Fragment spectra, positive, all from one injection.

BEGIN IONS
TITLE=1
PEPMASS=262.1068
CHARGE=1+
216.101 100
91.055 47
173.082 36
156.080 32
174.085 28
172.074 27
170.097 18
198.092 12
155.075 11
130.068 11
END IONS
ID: C14H16NO4+; most likely C14H15NO4 as [M+H]+. No structure assigned. Confidence 0.91. Retention time: 4.3 min.
Annotated peaks: 216.101 C13H14NO2+ (loss of CH2O2) | 198.092 C13H12NO+ (loss of CH2O2 + H2O) | 173.082 C8H13O4+ (loss of C6H3N) | 172.074 C11H10NO+ (loss of C3H6O3) | 170.097 C12H12N+ (loss of C2H4O4) | 156.080 C11H10N+ | 91.055 C7H7+

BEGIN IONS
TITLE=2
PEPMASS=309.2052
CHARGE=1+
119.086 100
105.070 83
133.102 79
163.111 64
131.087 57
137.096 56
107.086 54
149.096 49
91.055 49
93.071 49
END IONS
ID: Composition C18H29O4+; not identified further. Confidence 1.00. Retention time: 4.3 min.
Annotated peaks: 163.111 C11H15O+ | 149.096 C10H13O+ | 137.096 C9H13O+ | 133.102 C10H13+ | 131.087 C10H11+ | 119.086 C9H11+ | 107.086 C8H11+ | 105.070 C8H9+ | 93.071 C7H9+ | 91.055 C7H7+

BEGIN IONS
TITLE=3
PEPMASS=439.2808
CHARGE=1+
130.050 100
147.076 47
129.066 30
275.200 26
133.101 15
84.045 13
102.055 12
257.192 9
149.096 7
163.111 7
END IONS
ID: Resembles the [M+H]+ spectrum of FA 18:3 amide of glutamine (m/z 407.2904); the precursor differs by +O2. So [M+H]+ of C23H38N2O6. Probably two more oxygens; the site is not known. The scaffold is a hypothesis. Retention time: 4.4 min.
Annotated peaks: 275.200 C18H27O2+ | 149.096 C10H13O+ | 147.076 C5H11N2O3+ | 133.101 C10H13+ | 130.050 C5H8NO3+ | 129.066 C5H9N2O2+ | 102.055 C4H8NO2+ | 84.045 C4H6NO+

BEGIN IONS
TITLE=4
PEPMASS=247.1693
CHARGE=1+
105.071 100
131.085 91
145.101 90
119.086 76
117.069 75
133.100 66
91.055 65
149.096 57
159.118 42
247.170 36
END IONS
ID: Composition C16H23O2+; not identified further. Confidence 1.00. Retention time: 4.4 min.
Annotated peaks: 247.170 precursor | 159.118 C12H15+ (loss of C4H8O2) | 149.096 C10H13O+ (loss of C6H10O) | 145.101 C11H13+ | 133.100 C10H13+ | 131.085 C10H11+ | 119.086 C9H11+ | 117.069 C9H9+ | 105.071 C8H9+ | 91.055 C7H7+

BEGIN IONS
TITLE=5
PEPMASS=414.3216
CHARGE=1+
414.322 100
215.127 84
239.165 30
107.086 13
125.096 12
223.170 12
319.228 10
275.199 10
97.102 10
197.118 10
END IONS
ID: Composition C23H44NO5+; not identified further. Confidence 0.90. Retention time: 4.5 min.
Annotated peaks: 414.322 precursor | 319.228 C20H31O3+ (loss of C3H13NO2) | 239.165 C14H23O3+ | 223.170 C14H23O2+ | 215.127 C11H19O4+ | 197.118 C11H17O3+ | 125.096 C8H13O+ | 107.086 C8H11+ | 97.102 C7H13+

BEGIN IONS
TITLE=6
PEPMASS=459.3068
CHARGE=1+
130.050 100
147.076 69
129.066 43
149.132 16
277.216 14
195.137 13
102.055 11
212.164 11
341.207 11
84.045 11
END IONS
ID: C23H43N2O7+; most likely C23H42N2O7 as [M+H]+. No structure assigned. Class: Carboxylic acids and derivatives. Confidence 0.93. Retention time: 4.6 min.
Annotated peaks: 341.207 C17H29N2O5+ | 277.216 C18H29O2+ | 212.164 C12H22NO2+ | 195.137 C12H19O2+ | 149.132 C11H17+ | 147.076 C5H11N2O3+ | 130.050 C5H8NO3+ | 129.066 C5H9N2O2+ | 102.055 C4H8NO2+ | 84.045 C4H6NO+

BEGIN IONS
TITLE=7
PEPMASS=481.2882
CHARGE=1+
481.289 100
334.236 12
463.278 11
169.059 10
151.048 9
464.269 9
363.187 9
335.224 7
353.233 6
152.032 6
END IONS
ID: C23H42N2NaO7+; most likely C23H42N2O7 as [M+Na]+. No structure assigned. Class: Carboxylic acids and derivatives. Confidence 0.95. Retention time: 4.6 min.
Annotated peaks: 481.289 precursor | 463.278 C23H40N2NaO6+ (loss of H2O) | 363.187 C17H28N2NaO5+ | 335.224 C20H31O4+ | 169.059 C5H10N2NaO3+ | 152.032 C5H7NNaO3+ | 151.048 C5H8N2NaO2+

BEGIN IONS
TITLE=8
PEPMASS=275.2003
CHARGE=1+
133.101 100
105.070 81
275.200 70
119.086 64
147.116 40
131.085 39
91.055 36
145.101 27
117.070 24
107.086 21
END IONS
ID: Composition C18H27O2+; not identified further. Class: Fatty Acyls. Confidence 1.00. Retention time: 5.0 min.
Annotated peaks: 275.200 precursor | 147.116 C11H15+ | 145.101 C11H13+ | 133.101 C10H13+ | 131.085 C10H11+ | 119.086 C9H11+ | 117.070 C9H9+ | 107.086 C8H11+ | 105.070 C8H9+ | 91.055 C7H7+

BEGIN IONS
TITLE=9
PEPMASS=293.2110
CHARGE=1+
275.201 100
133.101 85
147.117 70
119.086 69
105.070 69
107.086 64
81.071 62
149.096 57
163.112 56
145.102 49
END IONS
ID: Composition C18H29O3+; not identified further. Confidence 1.00. Retention time: 5.0 min.
Annotated peaks: 275.201 C18H27O2+ (loss of H2O) | 163.112 C11H15O+ | 149.096 C10H13O+ | 147.117 C11H15+ | 145.102 C11H13+ | 133.101 C10H13+ | 119.086 C9H11+ | 107.086 C8H11+ | 105.070 C8H9+ | 81.071 C6H9+

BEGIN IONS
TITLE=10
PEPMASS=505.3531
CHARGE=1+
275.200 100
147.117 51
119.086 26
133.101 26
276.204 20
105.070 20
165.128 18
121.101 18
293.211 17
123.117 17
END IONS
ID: Composition C30H49O6+; not identified further. Confidence 0.99. Retention time: 5.0 min.
Annotated peaks: 293.211 C18H29O3+ | 275.200 C18H27O2+ | 165.128 C11H17O+ | 147.117 C11H15+ | 133.101 C10H13+ | 123.117 C9H15+ | 121.101 C9H13+ | 119.086 C9H11+ | 105.070 C8H9+

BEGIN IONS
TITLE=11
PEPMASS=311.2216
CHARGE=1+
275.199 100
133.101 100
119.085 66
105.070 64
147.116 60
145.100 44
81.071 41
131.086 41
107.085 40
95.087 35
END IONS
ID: Composition C18H31O4+; not identified further. Class: Fatty Acyls. Confidence 1.00. Retention time: 5.0 min.
Annotated peaks: 275.199 C18H27O2+ (loss of 2 H2O) | 145.100 C11H13+ | 133.101 C10H13+ | 131.086 C10H11+ | 119.085 C9H11+ | 107.085 C8H11+ | 105.070 C8H9+ | 95.087 C7H11+ | 81.071 C6H9+

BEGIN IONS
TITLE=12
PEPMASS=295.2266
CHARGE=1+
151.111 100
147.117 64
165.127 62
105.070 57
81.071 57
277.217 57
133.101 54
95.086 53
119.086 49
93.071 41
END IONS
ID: C18H31O3+; most likely C18H30O3 as [M+H]+. No structure assigned. Confidence 0.94. Retention time: 5.2 min.
Annotated peaks: 277.217 C18H29O2+ (loss of H2O) | 165.127 C11H17O+ | 151.111 C10H15O+ | 147.117 C11H15+ | 133.101 C10H13+ | 119.086 C9H11+ | 105.070 C8H9+ | 95.086 C7H11+ | 93.071 C7H9+ | 81.071 C6H9+

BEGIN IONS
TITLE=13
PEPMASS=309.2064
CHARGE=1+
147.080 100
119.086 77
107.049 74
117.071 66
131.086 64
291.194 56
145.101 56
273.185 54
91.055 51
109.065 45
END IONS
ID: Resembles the [M+H-H2O]+ spectrum of FA 18:4+1O (CCC=CCC1C(=O)C=CC1CCCCCCCC(=O)O, m/z 275.2006); the precursor differs by +H2O2. Ion formula C18H29O4+. Likely change: two hydroxyls across a double bond. The formula is firmer than the structure. Retention time: 5.6 min.
Annotated peaks: 291.194 C18H27O3+ (loss of H2O) | 273.185 C18H25O2+ (loss of 2 H2O) | 147.080 C10H11O+ | 145.101 C11H13+ | 131.086 C10H11+ | 119.086 C9H11+ | 117.071 C9H9+ | 109.065 C7H9O+ | 107.049 C7H7O+ | 91.055 C7H7+

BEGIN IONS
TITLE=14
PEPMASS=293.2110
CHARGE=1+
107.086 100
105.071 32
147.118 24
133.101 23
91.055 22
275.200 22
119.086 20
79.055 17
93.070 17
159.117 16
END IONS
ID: Composition C18H29O3+; not identified further. Class: Fatty Acyls. Confidence 1.00. Retention time: 5.8 min.
Candidates, with the chance of each: 10-OPDA, CCC=CCC1C=CC(=O)C1CCCCCCCC(=O)O as [M+H]+: 9% | 8-(3-hydroxy-5-oxo-2-pent-2-enylcyclopentyl)octanoic acid, CCC=CCC1C(O)CC(=O)C1CCCCCCCC(=O)O as [M+H-H2O]+: 4% | other: 87%
Annotated peaks: 275.200 C18H27O2+ (loss of H2O) | 159.117 C12H15+ | 147.118 C11H15+ | 133.101 C10H13+ | 119.086 C9H11+ | 107.086 C8H11+ | 105.071 C8H9+ | 93.070 C7H9+ | 91.055 C7H7+ | 79.055 C6H7+

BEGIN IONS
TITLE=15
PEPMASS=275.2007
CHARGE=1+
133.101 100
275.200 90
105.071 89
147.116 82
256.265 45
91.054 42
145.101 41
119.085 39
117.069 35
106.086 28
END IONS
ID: Composition C18H27O2+; not identified further. Class: Fatty Acyls. Confidence 1.00. Possibly an in-source product of scan 14. Retention time: 5.8 min.
Annotated peaks: 275.200 precursor | 147.116 C11H15+ | 145.101 C11H13+ | 133.101 C10H13+ | 119.085 C9H11+ | 117.069 C9H9+ | 105.071 C8H9+ | 91.054 C7H7+

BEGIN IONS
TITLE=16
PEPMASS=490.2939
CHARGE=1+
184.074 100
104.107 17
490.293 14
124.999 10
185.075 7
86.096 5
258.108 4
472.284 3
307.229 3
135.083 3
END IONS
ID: Level 3: LPC 16:3 | C24H44NO7P | [M+H]+. Retention time: 6.0 min.
Annotated peaks: 490.293 precursor | 184.074 C5H15NO4P+ | 124.999 C2H6O4P+ | 104.107 C5H14NO+ | 86.096 C5H12N+

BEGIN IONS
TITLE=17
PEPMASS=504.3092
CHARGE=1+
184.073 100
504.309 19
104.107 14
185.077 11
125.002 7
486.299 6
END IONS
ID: LPC 17:3, C25H46NO7P, [M+H]+; lysophosphatidylcholine by its class-specific fragments. Retention time: 6.3 min.
Annotated peaks: 504.309 precursor | 486.299 C25H45NO6P+ (loss of H2O) | 184.073 C5H15NO4P+ | 104.107 C5H14NO+

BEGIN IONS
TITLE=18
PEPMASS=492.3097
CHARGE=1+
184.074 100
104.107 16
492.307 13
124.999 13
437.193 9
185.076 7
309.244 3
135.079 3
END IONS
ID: lysophosphatidylcholine; LPC 16:2; C24H46NO7P; [M+H]+. Double-bond position and branching are not determined. Retention time: 6.3 min.
Annotated peaks: 492.307 precursor | 184.074 C5H15NO4P+ | 124.999 C2H6O4P+ | 104.107 C5H14NO+

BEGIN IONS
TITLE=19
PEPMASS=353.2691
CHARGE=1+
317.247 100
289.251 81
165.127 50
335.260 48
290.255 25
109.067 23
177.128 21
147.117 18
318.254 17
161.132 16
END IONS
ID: C21H37O4+; most likely C21H36O4 as [M+H]+. No structure assigned. Confidence 0.88. Retention time: 6.5 min.
Annotated peaks: 335.260 C21H35O3+ (loss of H2O) | 317.247 C21H33O2+ (loss of 2 H2O) | 289.251 C20H33O+ (loss of CH2O2 + H2O) | 177.128 C12H17O+ | 165.127 C11H17O+ | 161.132 C12H17+ | 147.117 C11H15+

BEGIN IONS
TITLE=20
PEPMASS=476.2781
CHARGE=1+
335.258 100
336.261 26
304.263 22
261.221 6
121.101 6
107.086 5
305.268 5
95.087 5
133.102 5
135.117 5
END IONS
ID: LPE 18:3, C23H42NO7P, [M+H]+; lysophosphatidylethanolamine by its class-specific fragments. Retention time: 6.5 min.
Annotated peaks: 335.258 C21H35O3+ | 304.263 C20H34NO+ | 261.221 C18H29O+ | 135.117 C10H15+ | 133.102 C10H13+ | 121.101 C9H13+ | 107.086 C8H11+ | 95.087 C7H11+

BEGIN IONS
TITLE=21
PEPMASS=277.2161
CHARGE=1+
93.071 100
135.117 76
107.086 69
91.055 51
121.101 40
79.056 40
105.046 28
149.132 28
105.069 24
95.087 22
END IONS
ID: Composition C18H29O2+; not identified further. Class: Fatty Acyls. Confidence 1.00. Retention time: 6.7 min.
Annotated peaks: 149.132 C11H17+ | 135.117 C10H15+ | 121.101 C9H13+ | 107.086 C8H11+ | 105.069 C8H9+ | 95.087 C7H11+ | 93.071 C7H9+ | 91.055 C7H7+

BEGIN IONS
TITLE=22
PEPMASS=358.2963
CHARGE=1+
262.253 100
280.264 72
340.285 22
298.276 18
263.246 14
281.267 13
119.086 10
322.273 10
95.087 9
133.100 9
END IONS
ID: Composition C20H40NO4+; not identified further. Confidence 1.00. Retention time: 6.8 min.
Annotated peaks: 340.285 C20H38NO3+ (loss of H2O) | 322.273 C20H36NO2+ (loss of 2 H2O) | 298.276 C18H36NO2+ (loss of C2H4O2) | 280.264 C18H34NO+ (loss of C2H6O3) | 262.253 C18H32N+ (loss of C2H8O4) | 119.086 C9H11+ | 95.087 C7H11+

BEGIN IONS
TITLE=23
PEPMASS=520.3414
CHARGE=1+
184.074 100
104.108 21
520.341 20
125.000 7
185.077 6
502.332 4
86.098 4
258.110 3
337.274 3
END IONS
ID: LPC 18:2, C26H50NO7P, [M+H]+; lysophosphatidylcholine by its class-specific fragments. Retention time: 6.8 min.
Annotated peaks: 520.341 precursor | 502.332 C26H49NO6P+ (loss of H2O) | 184.074 C5H15NO4P+ | 125.000 C2H6O4P+ | 104.108 C5H14NO+

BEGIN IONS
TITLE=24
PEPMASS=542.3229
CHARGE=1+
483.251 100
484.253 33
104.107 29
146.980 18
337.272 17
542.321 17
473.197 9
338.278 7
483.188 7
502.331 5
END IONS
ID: C26H50NNaO7P+; most likely C26H50NO7P as [M+Na]+. No structure assigned. Class: Glycerophospholipids. Confidence 0.98. Retention time: 6.8 min.
Annotated peaks: 542.321 precursor | 483.251 C23H41NaO7P+ (loss of C3H9N) | 104.107 C5H14NO+

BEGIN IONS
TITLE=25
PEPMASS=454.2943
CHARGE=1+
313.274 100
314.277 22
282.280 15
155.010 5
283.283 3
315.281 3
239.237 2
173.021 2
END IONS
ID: Fragments are those of a lysophosphatidylethanolamine. Mass fits LPE 16:0, C21H44NO7P, as [M+H]+. Retention time: 7.0 min.
Annotated peaks: 313.274 C19H37O3+ | 282.280 C18H36NO+ | 155.010 C3H8O5P+

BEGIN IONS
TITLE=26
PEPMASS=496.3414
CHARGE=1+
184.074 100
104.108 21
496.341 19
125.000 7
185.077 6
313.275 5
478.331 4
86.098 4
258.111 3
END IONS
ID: LPC 16:0, C24H50NO7P, [M+H]+; lysophosphatidylcholine by its class-specific fragments. Retention time: 7.0 min.
Annotated peaks: 496.341 precursor | 478.331 C24H49NO6P+ (loss of H2O) | 313.275 C19H37O3+ | 184.074 C5H15NO4P+ | 125.000 C2H6O4P+ | 104.108 C5H14NO+

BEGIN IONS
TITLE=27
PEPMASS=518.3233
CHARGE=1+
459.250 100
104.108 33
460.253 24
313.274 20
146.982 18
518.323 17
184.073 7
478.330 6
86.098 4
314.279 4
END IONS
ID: Tentative: LPC 16:0 (C24H50NO7P, [M+Na]+). Belongs to lysophosphatidylcholine. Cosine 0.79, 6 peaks. Retention time: 7.0 min.
Annotated peaks: 459.250 C21H41NaO7P+ (loss of C3H9N) | 313.274 C19H37O3+ | 146.982 C2H5NaO4P+ | 104.108 C5H14NO+

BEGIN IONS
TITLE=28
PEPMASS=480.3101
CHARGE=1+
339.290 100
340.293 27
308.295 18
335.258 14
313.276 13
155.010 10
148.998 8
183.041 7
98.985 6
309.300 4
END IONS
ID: Level 3: LPE 18:1 | C23H46NO7P | [M+H]+. Retention time: 7.1 min.
Annotated peaks: 339.290 C21H39O3+ | 335.258 C21H35O3+ | 313.276 C19H37O3+ | 308.295 C20H38NO+ | 183.041 C5H12O5P+ | 155.010 C3H8O5P+ | 98.985 H4O4P+

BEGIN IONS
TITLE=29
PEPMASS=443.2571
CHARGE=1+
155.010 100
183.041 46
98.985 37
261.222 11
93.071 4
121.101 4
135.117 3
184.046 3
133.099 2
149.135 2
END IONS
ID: Composition C23H40O6P+; not identified further. Another ion of the same compound would help confirm this. Confidence 0.94. Retention time: 7.1 min.
Annotated peaks: 261.222 C18H29O+ | 183.041 C5H12O5P+ | 155.010 C3H8O5P+ | 98.985 H4O4P+

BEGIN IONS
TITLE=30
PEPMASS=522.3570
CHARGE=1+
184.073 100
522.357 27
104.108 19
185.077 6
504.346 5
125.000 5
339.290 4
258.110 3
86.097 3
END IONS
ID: [M+H]+ of LPC 18:1, C26H52NO7P (rule-based lipid annotation). Retention time: 7.2 min.
Annotated peaks: 522.357 precursor | 504.346 C26H51NO6P+ (loss of H2O) | 184.073 C5H15NO4P+ | 125.000 C2H6O4P+ | 104.108 C5H14NO+

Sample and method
Source given for the study: food metagenome
Instrument: maXis
Preparation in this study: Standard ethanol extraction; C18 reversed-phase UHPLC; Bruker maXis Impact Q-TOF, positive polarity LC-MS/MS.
Sample: treatment: raw; method: C18 RP-UHPLC, positive mode, maXis Impact; extract: ethanol; material: cauliflower
Data set: GFOP - Food - Plate12 fruit vegetable
